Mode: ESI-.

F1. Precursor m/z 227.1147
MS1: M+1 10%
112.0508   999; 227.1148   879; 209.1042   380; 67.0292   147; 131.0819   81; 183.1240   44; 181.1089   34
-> Tentative composition C9H15N4O3-. Another ion of the same compound would help confirm this. Observed at 2.8 min. Collision energy 57.
Peaks:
- 67.0292: C3H3N2-
- 112.0508: C4H6N3O-
- 131.0819: C5H11N2O2- (loss of C4H4N2O)
- 183.1240: C8H15N4O- (loss of CO2)
- 209.1042: C9H13N4O2- (loss of H2O)
- 227.1148: C9H15N4O3- precursor

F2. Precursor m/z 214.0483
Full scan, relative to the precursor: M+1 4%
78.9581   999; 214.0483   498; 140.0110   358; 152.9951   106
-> Composition C5H13NO6P-; not identified further. Observed at 2.8 min. Collision energy 57.
Peaks:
- 78.9581: O3P-
- 140.0110: C2H7NO4P- (loss of C3H6O2)
- 152.9951: C3H6O5P- (loss of C2H7NO)
- 214.0483: C5H13NO6P- precursor

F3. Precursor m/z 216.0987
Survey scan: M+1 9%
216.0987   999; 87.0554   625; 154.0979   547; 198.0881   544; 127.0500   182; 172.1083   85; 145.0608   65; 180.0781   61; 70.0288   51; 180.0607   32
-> Putatively Alanyl-l-glutamine (C8H15N3O4, [M-H]-): CC(N)C(=O)NC(CCC(N)=O)C(=O)O. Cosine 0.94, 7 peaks. Observed at 2.9 min. Collision energy 57.
Peaks:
- 87.0554: C3H7N2O-
- 127.0500: C5H7N2O2- (loss of C3H7NO2)
- 145.0608: C5H9N2O3- (loss of C3H5NO)
- 154.0979: C7H12N3O- (loss of CH2O3)
- 172.1083: C7H14N3O2- (loss of CO2)
- 180.0781: C8H10N3O2- (loss of 2 H2O)
- 198.0881: C8H12N3O3- (loss of H2O)
- 216.0987: C8H14N3O4- precursor

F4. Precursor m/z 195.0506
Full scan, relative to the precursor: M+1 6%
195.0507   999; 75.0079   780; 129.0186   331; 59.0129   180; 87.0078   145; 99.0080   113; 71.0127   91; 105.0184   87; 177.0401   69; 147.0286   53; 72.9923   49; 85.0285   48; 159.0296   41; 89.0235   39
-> Tentative: Gluconic acid (C6H12O7, [M-H]-), O=C(O)C(O)C(O)C(O)C(O)CO, or a close isomer. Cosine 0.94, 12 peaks. Observed at 2.8 min. Collision energy 57.
Peaks:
- 59.0129: C2H3O2-
- 71.0127: C3H3O2-
- 72.9923: C2HO3-
- 75.0079: C2H3O3-
- 85.0285: C4H5O2-
- 87.0078: C3H3O3-
- 89.0235: C3H5O3-
- 99.0080: C4H3O3- (loss of C2H8O4)
- 129.0186: C5H5O4- (loss of CH6O3)
- 159.0296: C6H7O5- (loss of 2 H2O)
- 177.0401: C6H9O6- (loss of H2O)
- 195.0507: C6H11O7- precursor

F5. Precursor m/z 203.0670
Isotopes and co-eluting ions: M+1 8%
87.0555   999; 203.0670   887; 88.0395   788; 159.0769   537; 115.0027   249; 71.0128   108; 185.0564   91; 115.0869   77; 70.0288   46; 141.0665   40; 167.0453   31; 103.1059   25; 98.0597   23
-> Composition C7H11N2O5-; not identified further. Class: Carboxylic acids and derivatives. Observed at 2.9 min. Collision energy 57.
Peaks:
- 70.0288: C3H4NO-
- 71.0128: C3H3O2-
- 87.0555: C3H7N2O-
- 88.0395: C3H6NO2-
- 115.0027: C4H3O4- (loss of C3H8N2O)
- 115.0869: C5H11N2O- (loss of C2O4)
- 159.0769: C6H11N2O3- (loss of CO2)
- 185.0564: C7H9N2O4- (loss of H2O)
- 203.0670: C7H11N2O5- precursor

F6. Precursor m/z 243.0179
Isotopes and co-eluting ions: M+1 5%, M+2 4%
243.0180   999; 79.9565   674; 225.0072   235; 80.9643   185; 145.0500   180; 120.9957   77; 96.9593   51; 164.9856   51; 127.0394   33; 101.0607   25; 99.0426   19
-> Ion C6H11O8S-, likely [M-H]- of C6H12O8S; structure open. Observed at 2.9 min. Collision energy 57.
Peaks:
- 80.9643: HO3S-
- 96.9593: HO4S-
- 120.9957: C3H5O3S-
- 127.0394: C6H7O3-
- 145.0500: C6H9O4- (loss of H2O4S)
- 164.9856: C4H5O5S- (loss of C2H6O3)
- 225.0072: C6H9O7S- (loss of H2O)
- 243.0180: C6H11O8S- precursor

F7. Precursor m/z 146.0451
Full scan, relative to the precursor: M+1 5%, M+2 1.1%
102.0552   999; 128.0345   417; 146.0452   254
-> Composition C5H8NO4-; not identified further. Possibly formed in the source. Observed at 2.8 min. Collision energy 57.
Peaks:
- 102.0552: C4H8NO2- (loss of CO2)
- 128.0345: C5H6NO3- (loss of H2O)
- 146.0452: C5H8NO4- precursor

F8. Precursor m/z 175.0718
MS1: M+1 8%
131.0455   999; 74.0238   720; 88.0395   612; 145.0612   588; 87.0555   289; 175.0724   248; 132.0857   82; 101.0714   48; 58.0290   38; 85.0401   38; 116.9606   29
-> Ion C6H11N2O4-, likely [M-H]- of C6H12N2O4; structure open. Observed at 2.8 min. Collision energy 57.
Peaks:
- 74.0238: C2H4NO2-
- 87.0555: C3H7N2O- (loss of C3H4O3)
- 88.0395: C3H6NO2- (loss of C3H5NO2)
- 101.0714: C4H9N2O- (loss of C2H2O3)
- 131.0455: C4H7N2O3- (loss of C2H4O)
- 145.0612: C5H9N2O3- (loss of CH2O)
- 175.0724: C6H11N2O4- precursor
Structure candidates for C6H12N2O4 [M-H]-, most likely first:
- H-Thr-Gly-OH, CC(O)C(N)C(=O)NCC(=O)O (43%)
- H-ser-ala-oh, CC(NC(=O)C(N)CO)C(=O)O (7%)
- Glycyl-dl-threonine, CC(O)C(NC(=O)CN)C(=O)O (6%)
- none of these (44%)

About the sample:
Acquired on: Thermo Q Exactive HF hybrid Orbitrap
Preparation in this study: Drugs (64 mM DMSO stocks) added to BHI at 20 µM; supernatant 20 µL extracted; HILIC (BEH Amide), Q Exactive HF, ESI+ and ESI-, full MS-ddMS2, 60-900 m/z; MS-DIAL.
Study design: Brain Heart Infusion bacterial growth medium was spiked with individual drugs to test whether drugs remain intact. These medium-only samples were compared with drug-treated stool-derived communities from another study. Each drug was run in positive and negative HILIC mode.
Sample metadata: medium: Brain Heart Infusion; dose: 20 µM; run type: medium control; material: bacterial growth medium
Data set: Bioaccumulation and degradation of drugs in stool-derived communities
